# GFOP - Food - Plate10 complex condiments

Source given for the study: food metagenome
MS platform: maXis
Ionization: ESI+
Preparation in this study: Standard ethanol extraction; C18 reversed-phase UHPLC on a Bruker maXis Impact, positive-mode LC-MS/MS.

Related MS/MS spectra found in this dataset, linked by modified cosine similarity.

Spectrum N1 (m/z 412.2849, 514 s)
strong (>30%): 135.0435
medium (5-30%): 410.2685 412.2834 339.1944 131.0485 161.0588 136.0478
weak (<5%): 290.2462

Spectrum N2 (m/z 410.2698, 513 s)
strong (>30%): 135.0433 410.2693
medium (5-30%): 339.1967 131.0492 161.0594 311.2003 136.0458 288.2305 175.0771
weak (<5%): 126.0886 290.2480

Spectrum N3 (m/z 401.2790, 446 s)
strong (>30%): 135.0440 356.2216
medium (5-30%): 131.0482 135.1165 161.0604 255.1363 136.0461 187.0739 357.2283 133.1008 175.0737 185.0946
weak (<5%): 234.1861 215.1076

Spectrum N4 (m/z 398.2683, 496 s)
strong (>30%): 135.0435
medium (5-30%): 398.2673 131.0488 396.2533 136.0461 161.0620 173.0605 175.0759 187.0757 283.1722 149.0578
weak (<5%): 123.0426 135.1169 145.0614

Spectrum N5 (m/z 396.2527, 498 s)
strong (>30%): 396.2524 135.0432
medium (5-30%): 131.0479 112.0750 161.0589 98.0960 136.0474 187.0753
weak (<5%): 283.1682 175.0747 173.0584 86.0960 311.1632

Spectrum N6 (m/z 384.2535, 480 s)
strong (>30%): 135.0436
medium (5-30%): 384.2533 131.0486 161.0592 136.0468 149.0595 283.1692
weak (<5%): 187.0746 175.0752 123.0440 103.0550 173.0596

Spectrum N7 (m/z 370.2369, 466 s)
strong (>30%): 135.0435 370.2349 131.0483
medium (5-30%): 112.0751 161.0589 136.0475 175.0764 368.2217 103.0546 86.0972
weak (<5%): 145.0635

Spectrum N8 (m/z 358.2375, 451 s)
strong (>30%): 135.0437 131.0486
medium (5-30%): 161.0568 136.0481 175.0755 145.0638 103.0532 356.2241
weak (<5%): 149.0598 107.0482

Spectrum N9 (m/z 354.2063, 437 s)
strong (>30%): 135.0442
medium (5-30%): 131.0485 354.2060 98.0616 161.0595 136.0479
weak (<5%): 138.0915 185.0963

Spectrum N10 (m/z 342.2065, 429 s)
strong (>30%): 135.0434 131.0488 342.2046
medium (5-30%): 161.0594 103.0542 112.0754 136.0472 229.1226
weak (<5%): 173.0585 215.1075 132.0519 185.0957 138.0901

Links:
N1 vs N2: delta m/z 2.0151, +H2
N1 vs N4: delta m/z 14.0166, +CH2
N4 vs N8: delta m/z 40.0308, +C3H4
N4 vs N6: delta m/z 14.0148, +CH2
N7 vs N8: delta m/z 11.9994, +C
N3 vs N8: delta m/z 43.0415, +C2H5N
N5 vs N6: delta m/z 11.9991, +C
N6 vs N9: delta m/z 30.0472, +C2H6
N7 vs N10: delta m/z 28.0305, +C2H4

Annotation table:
N1: [M+H]+ of C26H37NO3. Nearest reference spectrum Brachystamide b, CC(C)CNC(=O)C=CC=CCCCCCCCCC=Cc1ccc2c(c1)OCO2; the fit is partial, so an isomer is as likely. Chain, branch and double-bond positions are not determined. Belongs to Benzodioxoles.
N2: Composition C26H36NO3+; not identified further. Likely class: Benzodioxoles.
N4: Composition C25H36NO3+; not identified further. Likely class: Benzodioxoles.
N8: Composition C22H32NO3+; not identified further. Likely class: Benzodioxoles.
N6: Assigned ions: 161.0592 C10H9O2+, 149.0595 C9H9O2+, 135.0436 C8H7O2+, 131.0486 C9H7O+. guineensine, C24H33NO3, [M+H]+, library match (level 2). SMILES CC(C)CNC(=O)C=CC=CCCCCCCC=Cc1ccc2c(c1)OCO2 The spectrum does not place double bonds or branches. Belongs to Organoheterocyclic compounds > Benzodioxoles.
N7: Composition C23H32NO3+; not identified further. Likely class: Benzodioxoles.
N3: Composition C24H37N2O3+; not identified further. Likely class: Benzodioxoles.
N5: C25H33NO3, seen as [M+H]+. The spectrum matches Piperchabamide c, O=C(C=CC=CCCCCCCC=Cc1ccc2c(c1)OCO2)N1CCCCC1 (MSI level 2). The spectrum does not place double bonds or branches. Compound class: Benzodioxoles.
N9: Composition C22H28NO3+; not identified further. Likely class: Benzodioxoles.
N10: Composition C21H28NO3+; not identified further. Likely class: Benzodioxoles.
